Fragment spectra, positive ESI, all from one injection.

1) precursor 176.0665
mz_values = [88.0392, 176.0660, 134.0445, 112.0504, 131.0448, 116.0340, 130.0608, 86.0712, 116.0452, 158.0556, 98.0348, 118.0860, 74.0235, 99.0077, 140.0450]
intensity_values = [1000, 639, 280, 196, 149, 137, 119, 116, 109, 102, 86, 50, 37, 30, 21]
annotation = ["C3H6NO2+ loss of C2H4N2O2", "C5H10N3O4+ precursor", "C4H8NO4+ loss of CH2N2", "C4H6N3O+ loss of CH2O2 + H2O", "C4H7N2O3+ loss of CH3NO", "C4H6NO3+ loss of CH4N2O", "C4H8N3O2+ loss of CH2O2", "C3H8N3+ loss of C2H2O4", "C3H6N3O2+ loss of C2H4O2", "C5H8N3O3+ loss of H2O", "C3H4N3O+ loss of C2H6O3", "", "", "", ""]
What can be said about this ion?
Ion C5H10N3O4+, likely [M+H]+ of C5H9N3O4; structure open. Likely class: Carboxylic acids and derivatives. It comes off at 7.0 min.
Possible structures for C5H9N3O4 [M+H]+ (probability): Guanidinosuccinate, N=C(N)NC(CC(=O)O)C(=O)O (45%) | not listed (55%)

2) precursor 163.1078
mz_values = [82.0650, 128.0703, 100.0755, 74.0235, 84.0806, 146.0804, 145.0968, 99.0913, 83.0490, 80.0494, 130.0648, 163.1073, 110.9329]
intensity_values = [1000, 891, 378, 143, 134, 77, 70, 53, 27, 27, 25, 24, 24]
annotation = ["C5H8N+ loss of CH7NO3", "C6H10NO2+ loss of H2O + NH3", "C5H10NO+ loss of CH5NO2", "C2H4NO2+ loss of C4H11NO", "C5H10N+ loss of CH5NO3", "C6H12NO3+ loss of NH3", "C6H13N2O2+ loss of H2O", "C5H11N2+ loss of CH2O2 + H2O", "", "", "", "C6H15N2O3+ precursor", ""]
What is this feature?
C6H14N2O3, seen as [M+H]+. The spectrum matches 5-hydroxylysine, NCC(O)CCC(N)C(=O)O (MSI level 2). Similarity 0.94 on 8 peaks. It comes off at 9.0 min.

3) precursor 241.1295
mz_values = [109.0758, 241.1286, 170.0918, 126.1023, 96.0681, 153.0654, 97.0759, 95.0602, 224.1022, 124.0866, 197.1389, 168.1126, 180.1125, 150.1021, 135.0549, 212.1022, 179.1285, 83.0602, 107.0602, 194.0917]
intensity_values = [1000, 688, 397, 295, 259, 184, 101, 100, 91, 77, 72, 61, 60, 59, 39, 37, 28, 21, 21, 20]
annotation = ["C6H9N2+ loss of C4H8N2O3", "C10H17N4O3+ precursor", "C7H12N3O2+ from *NC(Cc1cncn1C)C(=O)O", "C6H12N3+ loss of C4H5NO3", "", "C7H9N2O2+ from *C(Cc1cncn1C)C(=O)O", "C5H9N2+ from *Cc1cncn1C", "C5H7N2+ from *Cc1cncn1C", "C10H14N3O3+ loss of NH3", "C6H10N3+ loss of C4H7NO3", "C9H17N4O+ loss of CO2", "C8H14N3O+ loss of C2H3NO2", "C9H14N3O+ loss of CH3NO2", "C8H12N3+ loss of C2H5NO3", "C7H7N2O+ loss of C3H10N2O2", "C9H14N3O3+ loss of CH3N", "C9H15N4+ loss of CH2O3", "C4H7N2+ from *c1cncn1C", "C6H7N2+ loss of C4H10N2O3", "C9H12N3O2+ loss of CH5NO"]
Annotation?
Level 2: Anserine | C10H16N4O3 | [M+H]+ | c1(CC(NC(=O)CCN)C(=O)O)cncn1C Isomers are not excluded. (Organic acids and derivatives > Peptidomimetics). It comes off at 7.2 min.

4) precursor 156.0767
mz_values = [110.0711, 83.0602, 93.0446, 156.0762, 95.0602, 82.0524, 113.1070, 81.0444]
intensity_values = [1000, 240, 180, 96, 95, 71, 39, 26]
annotation = ["C5H8N3+ histidine immonium", "C4H7N2+ from *Cc1cnc[nH]1", "C5H5N2+ loss of CH5NO2", "C6H10N3O2+ precursor", "C5H7N2+ loss of CH3NO2", "", "", ""]
Annotation?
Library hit: histidine; C6H9N3O2; [M+H]+; NC(Cc1cnc[nH]1)C(=O)O. (Organic acids and derivatives > Carboxylic acids and derivatives). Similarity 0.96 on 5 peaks. It comes off at 7.6 min.

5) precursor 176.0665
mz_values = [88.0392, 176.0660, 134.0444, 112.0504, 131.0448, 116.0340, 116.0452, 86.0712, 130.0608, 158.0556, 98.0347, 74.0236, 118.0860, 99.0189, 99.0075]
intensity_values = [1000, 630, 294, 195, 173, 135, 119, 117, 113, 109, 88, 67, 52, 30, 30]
annotation = ["C3H6NO2+ loss of C2H4N2O2", "C5H10N3O4+ precursor", "C4H8NO4+ loss of CH2N2", "C4H6N3O+ loss of CH2O2 + H2O", "C4H7N2O3+ loss of CH3NO", "C4H6NO3+ loss of CH4N2O", "C3H6N3O2+ loss of C2H4O2", "C3H8N3+ loss of C2H2O4", "C4H8N3O2+ loss of CH2O2", "C5H8N3O3+ loss of H2O", "C3H4N3O+ loss of C2H6O3", "C2H4NO2+ loss of C3H6N2O2", "", "", ""]
What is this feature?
Ion C5H10N3O4+, likely [M+H]+ of C5H9N3O4; structure open. It comes off at 6.3 min.
Possible structures for C5H9N3O4 [M+H]+ (probability): Guanidinosuccinate, N=C(N)NC(CC(=O)O)C(=O)O (45%) | not listed (55%)

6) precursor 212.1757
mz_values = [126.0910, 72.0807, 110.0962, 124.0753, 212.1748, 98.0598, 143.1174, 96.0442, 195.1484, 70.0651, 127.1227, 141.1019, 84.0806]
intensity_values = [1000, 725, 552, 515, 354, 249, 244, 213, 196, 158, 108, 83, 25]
annotation = ["C7H12NO+ loss of C4H10N2", "C4H10N+ loss of C7H12N2O", "C7H12N+ loss of C4H10N2O", "C7H10NO+ loss of C4H12N2", "C11H22N3O+ precursor", "C5H8NO+ loss of C6H14N2", "C7H15N2O+ loss of C4H7N", "C5H6NO+ loss of C6H16N2", "C11H19N2O+ loss of NH3", "C4H8N+ loss of C7H14N2O", "C7H15N2+ loss of C4H7NO", "C7H13N2O+ loss of C4H9N", ""]
Identity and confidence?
Ion C11H22N3O+, likely [M+H]+ of C11H21N3O; structure open. It comes off at 6.0 min.
Possible structures for C11H21N3O [M+H]+ (probability): C#CCC(=O)NCCCNCCCCN (in silico) (14%) | not listed (86%)

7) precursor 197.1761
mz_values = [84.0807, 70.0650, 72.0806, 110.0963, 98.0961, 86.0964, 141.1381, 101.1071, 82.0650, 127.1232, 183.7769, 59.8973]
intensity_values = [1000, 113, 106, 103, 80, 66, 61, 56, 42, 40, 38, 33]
annotation = ["C5H10N+ loss of C5H11N3", "C4H8N+ loss of C6H13N3", "C4H10N+ loss of C6H11N3", "C7H12N+ loss of C3H9N3", "C6H12N+ loss of C4H9N3", "C5H12N+ loss of C5H9N3", "C8H17N2+ loss of C2H4N2", "C5H13N2+ loss of C5H8N2", "C5H8N+ loss of C5H13N3", "C7H15N2+ loss of C3H6N2", "", ""]
What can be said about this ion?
Ion C10H21N4+, likely [M+H]+ of C10H20N4; structure open. It comes off at 2.8 min.
Possible structures for C10H20N4 [M+H]+ (probability): N#CCN1CCCNCCNCCC1 (in silico) (9%) | 1,4,8,11-tetrazacyclotetradeca-4,11-diene, C1=NCCNCCC=NCCNCC1 (6%) | 1,5,9-triazacyclododecane-2-carbonitrile, N#CC1CCNCCCNCCCN1 (4%) | not listed (81%)

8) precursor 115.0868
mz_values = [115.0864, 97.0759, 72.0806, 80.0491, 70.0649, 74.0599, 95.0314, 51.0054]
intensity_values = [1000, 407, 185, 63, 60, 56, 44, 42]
annotation = ["C5H11N2O+ precursor", "C5H9N2+ loss of H2O", "C4H10N+ loss of HNCO", "C5H6N+ loss of H2O + NH3", "C4H8N+ loss of CH3NO", "C3H8NO+ loss of C2H3N", "", ""]
Best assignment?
Ion C5H11N2O+, likely [M+H]+ of C5H10N2O; structure open. It comes off at 5.5 min.

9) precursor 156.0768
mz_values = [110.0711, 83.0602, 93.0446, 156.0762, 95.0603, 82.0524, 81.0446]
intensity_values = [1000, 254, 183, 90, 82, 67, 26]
annotation = ["C5H8N3+ histidine immonium", "C4H7N2+ from *Cc1cnc[nH]1", "C5H5N2+ loss of CH5NO2", "C6H10N3O2+ precursor", "C5H7N2+ loss of CH3NO2", "", ""]
What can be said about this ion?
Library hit: histidine; C6H9N3O2; [M+H]+; NC(Cc1cnc[nH]1)C(=O)O. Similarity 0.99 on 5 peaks. It comes off at 6.6 min.

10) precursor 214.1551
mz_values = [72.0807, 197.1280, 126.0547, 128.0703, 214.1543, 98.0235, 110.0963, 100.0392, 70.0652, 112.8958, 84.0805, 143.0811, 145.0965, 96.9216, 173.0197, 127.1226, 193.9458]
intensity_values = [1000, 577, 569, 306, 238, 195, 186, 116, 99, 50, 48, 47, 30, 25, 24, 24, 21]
annotation = ["C4H10N+ loss of C6H10N2O2", "C10H17N2O2+ loss of NH3", "C6H8NO2+ loss of C4H12N2", "C6H10NO2+ loss of C4H10N2", "C10H20N3O2+ precursor", "C4H4NO2+ loss of C6H16N2", "C7H12N+ loss of C3H8N2O2", "C4H6NO2+ loss of C6H14N2", "C4H8N+ loss of C6H12N2O2", "", "C5H10N+ loss of C5H10N2O2", "C6H11N2O2+ loss of C4H9N", "", "", "", "", ""]
What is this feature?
Ion C10H20N3O2+, likely [M+H]+ of C10H19N3O2; structure open. It comes off at 3.6 min.

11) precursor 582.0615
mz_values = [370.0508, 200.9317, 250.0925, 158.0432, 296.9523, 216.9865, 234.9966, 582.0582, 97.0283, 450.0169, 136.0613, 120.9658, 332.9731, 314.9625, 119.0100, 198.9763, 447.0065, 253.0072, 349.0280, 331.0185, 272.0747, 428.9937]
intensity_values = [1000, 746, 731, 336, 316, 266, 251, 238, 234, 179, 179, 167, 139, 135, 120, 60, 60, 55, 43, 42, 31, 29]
annotation = ["", "", "", "C5H5N5Na+", "", "C5H7NaO6P+", "", "C15H23N5NaO14P2+ precursor", "C5H5O2+", "", "C5H6N5+", "", "", "", "C5H4NaO2+", "C5H5NaO5P+", "", "", "", "", "", ""]
Best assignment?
[M+Na]+ of C15H23N5O14P2: Adenosine 5'-diphosphoribose, Nc1ncnc2c1ncn2C1OC(COP(=O)(O)OP(=O)(O)OCC2OC(O)C(O)C2O)C(O)C1O, or an isomer much like it. Likely class: Purine nucleotides. It comes off at 6.6 min.
Possible structures for C15H23N5O14P2 [M+Na]+ (probability): Adenosine 5'-diphosphoribose, Nc1ncnc2c1ncn2C1OC(COP(=O)(O)OP(=O)(O)OCC2OC(O)C(O)C2O)C(O)C1O (42%) | not listed (58%)

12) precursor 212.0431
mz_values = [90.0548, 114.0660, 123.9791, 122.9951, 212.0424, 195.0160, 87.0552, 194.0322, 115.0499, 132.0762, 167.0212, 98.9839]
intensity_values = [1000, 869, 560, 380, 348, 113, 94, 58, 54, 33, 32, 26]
annotation = ["C3H8NO2+ loss of CH3N2O3P", "C4H8N3O+ loss of H3PO4", "CH3NO4P+ loss of C3H8N2O", "", "C4H11N3O5P+ precursor", "C4H8N2O5P+ loss of NH3", "C3H7N2O+ loss of CH4NO4P", "C4H9N3O4P+ loss of H2O", "C4H7N2O2+ from *C(=N)N(C)CC(=O)O", "C4H10N3O2+ from *NC(=N)N(C)CC(=O)O", "C3H8N2O4P+ loss of CH3NO", ""]
Annotation?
[M+H]+, C4H10N3O5P, CN(CC(=O)O)C(=N)NP(=O)(O)O, Phosphocreatine [level 2]. (Organic acids and derivatives > Carboxylic acids and derivatives). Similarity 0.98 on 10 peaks. It comes off at 7.1 min.

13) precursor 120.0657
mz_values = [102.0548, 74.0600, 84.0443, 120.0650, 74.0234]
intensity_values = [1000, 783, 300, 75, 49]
annotation = ["C4H8NO2+ loss of H2O", "C3H8NO+ loss of CH2O2", "C4H6NO+ loss of 2 H2O", "C4H10NO3+ precursor", "C2H4NO2+ loss of C2H6O"]
Identity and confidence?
Ion formula C4H10NO3+; adduct and structure open. Likely class: Carboxylic acids and derivatives. It comes off at 5.8 min.

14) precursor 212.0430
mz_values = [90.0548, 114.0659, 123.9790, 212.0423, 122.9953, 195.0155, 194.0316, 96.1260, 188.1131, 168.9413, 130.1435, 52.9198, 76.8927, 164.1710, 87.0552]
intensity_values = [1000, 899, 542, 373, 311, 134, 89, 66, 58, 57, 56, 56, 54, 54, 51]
annotation = ["C3H8NO2+ loss of CH3N2O3P", "C4H8N3O+ loss of H3PO4", "CH3NO4P+ loss of C3H8N2O", "C4H11N3O5P+ precursor", "", "C4H8N2O5P+ loss of NH3", "C4H9N3O4P+ loss of H2O", "", "", "", "", "", "", "", "C3H7N2O+ loss of CH4NO4P"]
What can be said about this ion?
C4H10N3O5P, seen as [M+H]+. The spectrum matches Phosphocreatine, N=C(NP(=O)(O)O)N(C)CC(=O)O (MSI level 2). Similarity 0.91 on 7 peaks. It comes off at 7.5 min.

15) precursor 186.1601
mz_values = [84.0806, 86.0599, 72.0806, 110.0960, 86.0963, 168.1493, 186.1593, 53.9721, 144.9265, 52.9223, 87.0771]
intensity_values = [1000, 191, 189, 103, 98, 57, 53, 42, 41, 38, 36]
annotation = ["C5H10N+ loss of C4H10N2O", "C4H8NO+ loss of C5H12N2", "C4H10N+ loss of C5H10N2O", "C7H12N+ loss of C2H8N2O", "C5H12N+ loss of C4H8N2O", "C9H18N3+ loss of H2O", "C9H20N3O+ precursor", "", "", "", ""]
Identity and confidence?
Ion formula C9H20N3O+; adduct and structure open. Likely class: Carboxylic acids and derivatives. It comes off at 5.7 min.

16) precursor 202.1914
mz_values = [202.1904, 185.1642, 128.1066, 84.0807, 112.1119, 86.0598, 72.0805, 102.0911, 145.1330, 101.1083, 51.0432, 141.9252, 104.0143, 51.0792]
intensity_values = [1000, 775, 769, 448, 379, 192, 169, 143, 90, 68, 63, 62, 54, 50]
annotation = ["C10H24N3O+ precursor", "C10H21N2O+ loss of NH3", "C7H14NO+ loss of C3H10N2", "C5H10N+ loss of C5H14N2O", "C7H14N+ loss of C3H10N2O", "C4H8NO+ loss of C6H16N2", "C4H10N+ loss of C6H14N2O", "", "C7H17N2O+ loss of C3H7N", "", "", "", "", ""]
What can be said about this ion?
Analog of N8-Acetylspermidine (CC(O)=NCCCCNCCCN); mass difference +14.0157, +CH2. 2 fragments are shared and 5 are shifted. That gives C10H23N3O ([M+H]+). Reads as one more CH2 (methylated form or homolog). The formula is firmer than the structure. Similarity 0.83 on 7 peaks. It comes off at 10.4 min.

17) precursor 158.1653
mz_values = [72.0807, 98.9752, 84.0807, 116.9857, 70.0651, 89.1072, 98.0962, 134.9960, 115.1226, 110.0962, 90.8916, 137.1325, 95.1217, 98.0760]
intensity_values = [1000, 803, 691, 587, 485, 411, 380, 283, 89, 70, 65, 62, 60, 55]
annotation = ["C4H10N+ loss of C4H10N2", "", "C5H10N+ loss of C3H10N2", "", "C4H8N+ loss of C4H12N2", "C4H13N2+ loss of C4H7N", "C6H12N+ loss of C2H8N2", "", "C6H15N2+ loss of C2H5N", "", "", "", "", ""]
What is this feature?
Ion C8H20N3+, likely [M+H]+ of C8H19N3; structure open. It comes off at 14.6 min.
Possible structures for C8H19N3 [M+H]+ (probability): N'-[3-(aziridin-1-yl)propyl]propane-1,3-diamine, NCCCNCCCN1CC1 (20%) | NCC=CCNCCCCN (in silico) (12%) | not listed (68%)

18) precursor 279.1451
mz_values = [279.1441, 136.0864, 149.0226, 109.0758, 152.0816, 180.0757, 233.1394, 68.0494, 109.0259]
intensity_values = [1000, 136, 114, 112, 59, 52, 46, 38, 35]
annotation = ["C13H19N4O3+ precursor", "C7H10N3+ loss of C6H9NO3", "C8H5O3+ loss of C5H14N4", "C6H9N2+ loss of C7H10N2O3", "C7H10N3O+ loss of C6H9NO2", "C8H10N3O2+ loss of C5H9NO", "C12H17N4O+ loss of CH2O2", "C4H6N+", "C4H3N3O+•"]
Which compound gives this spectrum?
Ion formula probably C13H19N4O3+. It comes off at 7.2 min.

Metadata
MS platform: Thermo Fusion
Method: positive ion mode
Run type: standard
Material: metabolite standards
Project: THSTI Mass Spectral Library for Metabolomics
Keywords: metabolomics, standards
Repository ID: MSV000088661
